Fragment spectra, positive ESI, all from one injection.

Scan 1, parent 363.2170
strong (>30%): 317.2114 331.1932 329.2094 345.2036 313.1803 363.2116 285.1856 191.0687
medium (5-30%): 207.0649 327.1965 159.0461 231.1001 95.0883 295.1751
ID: C21H31O5+; most likely C21H30O5 as [M+H]+. No structure assigned. Estimated probability 0.91. Retention 289 s.
Assigned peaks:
- 331.1932 = C20H27O4+
- 327.1965 = C21H27O3+
- 317.2114 = C20H29O3+
- 313.1803 = C20H25O3+
- 285.1856 = C19H25O2+
- 207.0649 = C11H11O4+

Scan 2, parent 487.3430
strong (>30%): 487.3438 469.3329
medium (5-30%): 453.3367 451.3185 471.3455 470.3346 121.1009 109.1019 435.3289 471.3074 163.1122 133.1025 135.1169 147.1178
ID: Ion formula C30H47O5+; adduct and structure open. Estimated probability 0.91. Retention 314 s.
Assigned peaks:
- 487.3438 = C30H47O5+ precursor
- 469.3329 = C30H45O4+
- 163.1122 = C11H15O+
- 109.1019 = C8H13+

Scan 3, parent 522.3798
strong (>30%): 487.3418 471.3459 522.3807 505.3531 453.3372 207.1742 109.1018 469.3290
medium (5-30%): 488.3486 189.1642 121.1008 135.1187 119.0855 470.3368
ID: C30H52NO6+; most likely C30H48O6 as [M+NH4]+. No structure assigned. Estimated probability 0.93. Retention 293 s.
Assigned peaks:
- 522.3807 = C30H52NO6+ precursor
- 505.3531 = C30H49O6+
- 488.3486 = C30H48O5+•
- 487.3418 = C30H47O5+
- 207.1742 = C14H23O+
- 189.1642 = C14H21+
- 119.0855 = C9H11+
- 109.1018 = C8H13+

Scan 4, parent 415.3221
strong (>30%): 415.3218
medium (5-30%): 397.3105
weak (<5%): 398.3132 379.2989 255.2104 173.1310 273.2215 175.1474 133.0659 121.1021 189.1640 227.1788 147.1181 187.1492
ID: C27H43O3+; most likely C27H42O3 as [M+H]+. No structure assigned. Estimated probability 0.83. Retention 324 s.
Assigned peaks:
- 415.3218 = C27H43O3+ precursor
- 397.3105 = C27H41O2+
- 379.2989 = C27H39O+
- 273.2215 = C19H29O+
- 255.2104 = C19H27+
- 227.1788 = C17H23+
- 189.1640 = C14H21+
- 187.1492 = C14H19+
- 133.0659 = C9H9O+

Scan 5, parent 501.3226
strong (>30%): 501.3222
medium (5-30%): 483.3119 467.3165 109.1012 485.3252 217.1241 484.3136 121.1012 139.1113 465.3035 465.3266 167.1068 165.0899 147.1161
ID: Ion formula C30H45O6+; adduct and structure open. Estimated probability 0.97. Retention 287 s.
Assigned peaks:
- 501.3222 = C30H45O6+ precursor
- 483.3119 = C30H43O5+
- 465.3035 = C30H41O4+
- 217.1241 = C14H17O2+
- 167.1068 = C10H15O2+
- 139.1113 = C9H15O+
- 109.1012 = C8H13+

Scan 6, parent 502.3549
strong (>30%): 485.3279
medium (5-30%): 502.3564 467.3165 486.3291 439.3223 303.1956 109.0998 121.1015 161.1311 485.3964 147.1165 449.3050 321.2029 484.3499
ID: C30H48NO5+; most likely C30H44O5 as [M+NH4]+. No structure assigned. Estimated probability 0.94. Retention 326 s.
Assigned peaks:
- 502.3564 = C30H48NO5+ precursor
- 485.3279 = C30H45O5+
- 467.3165 = C30H43O4+
- 449.3050 = C30H41O3+
- 439.3223 = C29H43O3+
- 303.1956 = C19H27O3+

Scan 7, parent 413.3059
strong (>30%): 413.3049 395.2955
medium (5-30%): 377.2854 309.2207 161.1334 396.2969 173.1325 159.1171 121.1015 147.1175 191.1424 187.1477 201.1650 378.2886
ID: Ion formula C27H41O3+; adduct and structure open. Estimated probability 0.98. Retention 303 s.
Assigned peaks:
- 413.3049 = C27H41O3+ precursor
- 395.2955 = C27H39O2+
- 377.2854 = C27H37O+
- 309.2207 = C22H29O+
- 201.1650 = C15H21+
- 187.1477 = C14H19+
- 173.1325 = C13H17+

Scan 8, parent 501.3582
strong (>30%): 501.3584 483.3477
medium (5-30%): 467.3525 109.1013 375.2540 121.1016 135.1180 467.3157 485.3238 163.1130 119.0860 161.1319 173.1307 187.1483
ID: Ion formula C31H49O5+; adduct and structure open. Estimated probability 1.00. Retention 333 s.
Assigned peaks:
- 501.3584 = C31H49O5+ precursor
- 483.3477 = C31H47O4+
- 467.3157 = C30H43O4+
- 375.2540 = C23H35O4+
- 187.1483 = C14H19+
- 163.1130 = C11H15O+
- 119.0860 = C9H11+
- 109.1013 = C8H13+

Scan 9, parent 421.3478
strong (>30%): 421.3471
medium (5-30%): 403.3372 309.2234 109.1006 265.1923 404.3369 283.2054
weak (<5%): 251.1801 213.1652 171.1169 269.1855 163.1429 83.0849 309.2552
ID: Ion formula C30H45O+; adduct and structure open. Estimated probability 0.92. Retention 304 s.
Assigned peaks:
- 421.3471 = C30H45O+ precursor
- 403.3372 = C30H43+
- 309.2234 = C22H29O+
- 283.2054 = C20H27O+
- 251.1801 = C19H23+
- 213.1652 = C16H21+
- 171.1169 = C13H15+
- 109.1006 = C8H13+
- 83.0849 = C6H11+

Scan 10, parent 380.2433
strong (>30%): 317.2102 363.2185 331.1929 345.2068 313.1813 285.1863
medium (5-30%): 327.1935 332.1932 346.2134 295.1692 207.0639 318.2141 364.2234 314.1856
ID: C21H34NO5+; most likely C21H30O5 as [M+NH4]+. No structure assigned. Estimated probability 0.99. Retention 285 s.
Assigned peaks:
- 363.2185 = C21H31O5+
- 346.2134 = C21H30O4+•
- 345.2068 = C21H29O4+
- 331.1929 = C20H27O4+
- 317.2102 = C20H29O3+
- 313.1813 = C20H25O3+
- 295.1692 = C20H23O2+
- 285.1863 = C19H25O2+

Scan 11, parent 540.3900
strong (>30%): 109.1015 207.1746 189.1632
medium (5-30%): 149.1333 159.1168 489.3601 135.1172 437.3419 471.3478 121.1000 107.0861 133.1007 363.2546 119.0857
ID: C30H54NO7+; most likely C30H50O7 as [M+NH4]+. No structure assigned. Estimated probability 0.97. Retention 325 s.
Assigned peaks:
- 363.2546 = C22H35O4+
- 207.1746 = C14H23O+
- 119.0857 = C9H11+
- 109.1015 = C8H13+
- 107.0861 = C8H11+

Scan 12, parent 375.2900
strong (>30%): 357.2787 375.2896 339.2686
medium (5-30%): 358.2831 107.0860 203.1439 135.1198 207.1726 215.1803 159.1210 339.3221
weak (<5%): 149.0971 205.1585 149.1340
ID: Ion formula C24H39O3+; adduct and structure open. Estimated probability 1.00. Retention 291 s.
Assigned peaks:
- 375.2896 = C24H39O3+ precursor
- 357.2787 = C24H37O2+
- 339.2686 = C24H35O+
- 215.1803 = C16H23+
- 205.1585 = C14H21O+
- 203.1439 = C14H19O+
- 149.0971 = C10H13O+
- 107.0860 = C8H11+

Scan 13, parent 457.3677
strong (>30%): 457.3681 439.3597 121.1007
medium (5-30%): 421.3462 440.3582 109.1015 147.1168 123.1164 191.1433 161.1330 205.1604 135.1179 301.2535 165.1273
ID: Ion formula C30H49O3+; adduct and structure open. Estimated probability 1.00. Retention 288 s.
Assigned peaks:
- 457.3681 = C30H49O3+ precursor
- 439.3597 = C30H47O2+
- 421.3462 = C30H45O+
- 301.2535 = C21H33O+
- 205.1604 = C14H21O+
- 191.1433 = C13H19O+
- 165.1273 = C11H17O+
- 109.1015 = C8H13+

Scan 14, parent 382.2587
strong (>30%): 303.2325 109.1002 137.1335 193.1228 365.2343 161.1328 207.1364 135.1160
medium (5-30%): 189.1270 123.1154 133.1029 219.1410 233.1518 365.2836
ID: C21H36NO5+; most likely C21H32O5 as [M+NH4]+. No structure assigned. Estimated probability 0.96. Retention 336 s.
Assigned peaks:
- 365.2343 = C21H33O5+
- 303.2325 = C20H31O2+
- 193.1228 = C12H17O2+
- 189.1270 = C13H17O+
- 137.1335 = C10H17+

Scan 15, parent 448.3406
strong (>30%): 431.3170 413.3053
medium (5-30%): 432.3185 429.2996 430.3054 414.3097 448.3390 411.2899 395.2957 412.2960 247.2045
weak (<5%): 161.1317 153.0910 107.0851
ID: C27H46NO4+; most likely C27H42O4 as [M+NH4]+. No structure assigned. Estimated probability 0.97. Retention 301 s.
Assigned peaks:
- 448.3390 = C27H46NO4+ precursor
- 431.3170 = C27H43O4+
- 413.3053 = C27H41O3+
- 412.2960 = C27H40O3+•
- 395.2957 = C27H39O2+

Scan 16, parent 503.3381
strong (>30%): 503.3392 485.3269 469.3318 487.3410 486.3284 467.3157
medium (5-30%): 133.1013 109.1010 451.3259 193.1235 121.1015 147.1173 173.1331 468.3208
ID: Ion formula C30H47O6+; adduct and structure open. Estimated probability 0.99. Retention 319 s.
Assigned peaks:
- 503.3392 = C30H47O6+ precursor
- 485.3269 = C30H45O5+
- 467.3157 = C30H43O4+
- 193.1235 = C12H17O2+
- 173.1331 = C13H17+
- 109.1010 = C8H13+

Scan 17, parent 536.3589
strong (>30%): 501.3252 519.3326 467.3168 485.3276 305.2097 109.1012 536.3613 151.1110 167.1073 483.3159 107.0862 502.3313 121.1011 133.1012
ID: C30H50NO7+; most likely C30H46O7 as [M+NH4]+. No structure assigned. Estimated probability 0.93. Retention 279 s.
Assigned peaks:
- 536.3613 = C30H50NO7+ precursor
- 519.3326 = C30H47O7+
- 501.3252 = C30H45O6+
- 167.1073 = C10H15O2+
- 109.1012 = C8H13+
- 107.0862 = C8H11+
Ranked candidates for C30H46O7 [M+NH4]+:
- Cucurbitacin F, CC(C)(O)C=CC(=O)C(C)(O)C1C(O)CC2(C)C3CC=C4C(CC(O)C(O)C4(C)C)C3(C)C(=O)CC12C: 10%
- CC(C)(C=CCC(C(=O)O)C1C(O)CC2(C)C3=CC(=O)C4C(C)(C)C(O)CCC4(C)C3CCC12C)OO: 4%
- not listed: 86%

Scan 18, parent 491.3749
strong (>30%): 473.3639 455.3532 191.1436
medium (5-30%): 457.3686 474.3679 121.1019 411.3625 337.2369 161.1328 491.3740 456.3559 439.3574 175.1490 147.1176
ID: Tentative composition C30H51O5+. Estimated probability 0.76. Retention 317 s.
Assigned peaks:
- 491.3740 = C30H51O5+ precursor
- 473.3639 = C30H49O4+
- 455.3532 = C30H47O3+
- 411.3625 = C29H47O+
- 337.2369 = C20H33O4+
- 191.1436 = C13H19O+

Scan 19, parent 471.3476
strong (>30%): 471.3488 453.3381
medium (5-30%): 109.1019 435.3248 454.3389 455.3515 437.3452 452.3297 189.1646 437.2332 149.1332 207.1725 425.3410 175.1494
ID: Ion formula C30H47O4+; adduct and structure open. Estimated probability 1.00. Retention 306 s.
Assigned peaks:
- 471.3488 = C30H47O4+ precursor
- 453.3381 = C30H45O3+
- 452.3297 = C30H44O3+•
- 435.3248 = C30H43O2+
- 425.3410 = C29H45O2+
- 189.1646 = C14H21+
- 109.1019 = C8H13+

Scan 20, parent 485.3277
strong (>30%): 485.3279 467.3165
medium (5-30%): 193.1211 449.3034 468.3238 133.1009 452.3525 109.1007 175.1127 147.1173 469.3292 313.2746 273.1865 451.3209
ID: Ion formula C30H45O5+; adduct and structure open. Estimated probability 1.00. Retention 337 s.
Assigned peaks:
- 485.3279 = C30H45O5+ precursor
- 468.3238 = C30H44O4+•
- 467.3165 = C30H43O4+
- 313.2746 = C19H37O3+
- 273.1865 = C18H25O2+
- 175.1127 = C12H15O+
- 109.1007 = C8H13+

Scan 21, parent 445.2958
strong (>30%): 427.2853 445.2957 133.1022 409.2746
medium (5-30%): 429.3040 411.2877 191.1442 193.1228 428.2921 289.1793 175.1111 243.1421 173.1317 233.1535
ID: Ion formula C27H41O5+; adduct and structure open. Estimated probability 0.99. Retention 337 s.
Assigned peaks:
- 445.2957 = C27H41O5+ precursor
- 428.2921 = C27H40O4+•
- 427.2853 = C27H39O4+
- 409.2746 = C27H37O3+
- 289.1793 = C18H25O3+
- 233.1535 = C15H21O2+
- 193.1228 = C12H17O2+
- 191.1442 = C13H19O+

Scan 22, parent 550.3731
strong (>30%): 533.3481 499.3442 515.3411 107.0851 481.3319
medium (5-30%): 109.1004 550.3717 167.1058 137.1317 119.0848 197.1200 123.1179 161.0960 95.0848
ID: C31H52NO7+; most likely C31H48O7 as [M+NH4]+. No structure assigned. Estimated probability 0.94. Retention 304 s.
Assigned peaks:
- 550.3717 = C31H52NO7+ precursor
- 533.3481 = C31H49O7+
- 515.3411 = C31H47O6+
- 197.1200 = C14H15N+•
- 161.0960 = C11H13O+
- 107.0851 = C8H11+
- 95.0848 = C7H11+

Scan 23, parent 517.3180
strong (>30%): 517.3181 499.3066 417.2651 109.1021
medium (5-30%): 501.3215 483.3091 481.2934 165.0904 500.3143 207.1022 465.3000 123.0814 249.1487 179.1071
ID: Ion formula C30H45O7+; adduct and structure open. Estimated probability 1.00. Retention 314 s.
Assigned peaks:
- 517.3181 = C30H45O7+ precursor
- 500.3143 = C30H44O6+•
- 499.3066 = C30H43O6+
- 417.2651 = C25H37O5+
- 249.1487 = C15H21O3+
- 207.1022 = C12H15O3+
- 179.1071 = C11H15O2+
- 123.0814 = C8H11O+
- 109.1021 = C8H13+

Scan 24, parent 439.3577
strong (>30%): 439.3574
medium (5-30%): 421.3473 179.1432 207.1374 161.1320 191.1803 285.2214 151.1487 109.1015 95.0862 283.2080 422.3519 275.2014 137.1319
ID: Ion formula C30H47O2+; adduct and structure open. Estimated probability 1.00. Retention 342 s.
Assigned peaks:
- 439.3574 = C30H47O2+ precursor
- 421.3473 = C30H45O+
- 285.2214 = C20H29O+
- 283.2080 = C20H27O+
- 275.2014 = C18H27O2+
- 207.1374 = C13H19O2+
- 191.1803 = C14H23+
- 179.1432 = C12H19O+
- 151.1487 = C11H19+
- 109.1015 = C8H13+
- 95.0862 = C7H11+

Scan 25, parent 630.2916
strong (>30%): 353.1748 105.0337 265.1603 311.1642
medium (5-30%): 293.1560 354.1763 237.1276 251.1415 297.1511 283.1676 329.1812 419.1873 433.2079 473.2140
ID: C33H44NO11+; most likely C33H40O11 as [M+NH4]+. No structure assigned. Estimated probability 0.99. Retention 336 s.
Assigned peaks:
- 433.2079 = C20H33O10+
- 419.1873 = C26H27O5+
- 353.1748 = C22H25O4+
- 329.1812 = C13H29O9+
- 311.1642 = C20H23O3+
- 297.1511 = C19H21O3+
- 293.1560 = C20H21O2+
- 265.1603 = C19H21O+
- 237.1276 = C17H17O+
- 105.0337 = C7H5O+

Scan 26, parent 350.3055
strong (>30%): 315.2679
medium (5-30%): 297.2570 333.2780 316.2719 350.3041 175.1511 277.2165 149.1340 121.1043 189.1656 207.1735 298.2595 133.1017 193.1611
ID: C22H40NO2+; most likely C22H36O2 as [M+NH4]+. No structure assigned. Class: Steroids and steroid derivatives. Estimated probability 0.95. Retention 330 s.
Assigned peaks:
- 350.3041 = C22H40NO2+ precursor
- 333.2780 = C22H37O2+
- 315.2679 = C22H35O+
- 297.2570 = C22H33+
- 277.2165 = C18H29O2+
- 189.1656 = C14H21+
Ranked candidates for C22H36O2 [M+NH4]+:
- Ganaxolone, CC(=O)C1CCC2C3CCC4CC(C)(O)CCC4(C)C3CCC12C: 19%
- CC(=O)C1(C)CCC2C3CCC4CC(O)CCC4(C)C3CCC21C: 4%
- CC(=O)C1CCC2C1(C)CCC1C3(C)CCC(O)CC3CCC12C: 4%
- CC(=O)C1C(C)CC2C3CCC4CC(O)CCC4(C)C3CCC21C: 4%
- not listed: 69%

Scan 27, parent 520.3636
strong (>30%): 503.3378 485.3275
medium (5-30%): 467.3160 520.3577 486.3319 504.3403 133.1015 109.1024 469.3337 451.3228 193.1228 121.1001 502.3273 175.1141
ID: Ion formula C30H50NO6+; adduct and structure open. Another ion of the same compound would help confirm this. Estimated probability 0.96. Retention 319 s.
Assigned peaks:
- 503.3378 = C30H47O6+
- 485.3275 = C30H45O5+
- 467.3160 = C30H43O4+
- 193.1228 = C12H17O2+
- 109.1024 = C8H13+

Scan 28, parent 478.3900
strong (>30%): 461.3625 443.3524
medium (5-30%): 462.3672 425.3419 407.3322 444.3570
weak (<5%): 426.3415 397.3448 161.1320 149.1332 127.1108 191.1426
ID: C29H52NO4+; most likely C29H48O4 as [M+NH4]+. No structure assigned. Estimated probability 0.94. Retention 338 s.
Assigned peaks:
- 461.3625 = C29H49O4+
- 443.3524 = C29H47O3+
- 425.3419 = C29H45O2+
- 407.3322 = C29H43O+

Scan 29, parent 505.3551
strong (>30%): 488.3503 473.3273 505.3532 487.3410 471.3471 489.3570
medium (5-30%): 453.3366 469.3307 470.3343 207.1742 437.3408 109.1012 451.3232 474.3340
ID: Tentative composition C30H49O6+. Estimated probability 0.66. Retention 280 s.
Assigned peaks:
- 505.3532 = C30H49O6+ precursor
- 488.3503 = C30H48O5+•
- 487.3410 = C30H47O5+
- 473.3273 = C29H45O5+
- 469.3307 = C30H45O4+
- 451.3232 = C30H43O3+
- 207.1742 = C14H23O+
- 109.1012 = C8H13+

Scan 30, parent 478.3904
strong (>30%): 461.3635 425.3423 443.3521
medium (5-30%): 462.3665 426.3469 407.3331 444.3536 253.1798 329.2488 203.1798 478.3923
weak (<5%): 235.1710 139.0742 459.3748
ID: C29H52NO4+; most likely C29H48O4 as [M+NH4]+. No structure assigned. Estimated probability 0.95. Retention 310 s.
Assigned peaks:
- 478.3923 = C29H52NO4+ precursor
- 461.3635 = C29H49O4+
- 443.3521 = C29H47O3+
- 425.3423 = C29H45O2+
- 407.3331 = C29H43O+
- 253.1798 = C15H25O3+
- 235.1710 = C15H23O2+
- 203.1798 = C15H23+

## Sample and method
Source given for the study: eudicotyledons
Instrument: Maxis II q-TOF
Preparation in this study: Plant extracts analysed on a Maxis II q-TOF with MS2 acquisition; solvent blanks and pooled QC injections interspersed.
Dataset: Various plant parts
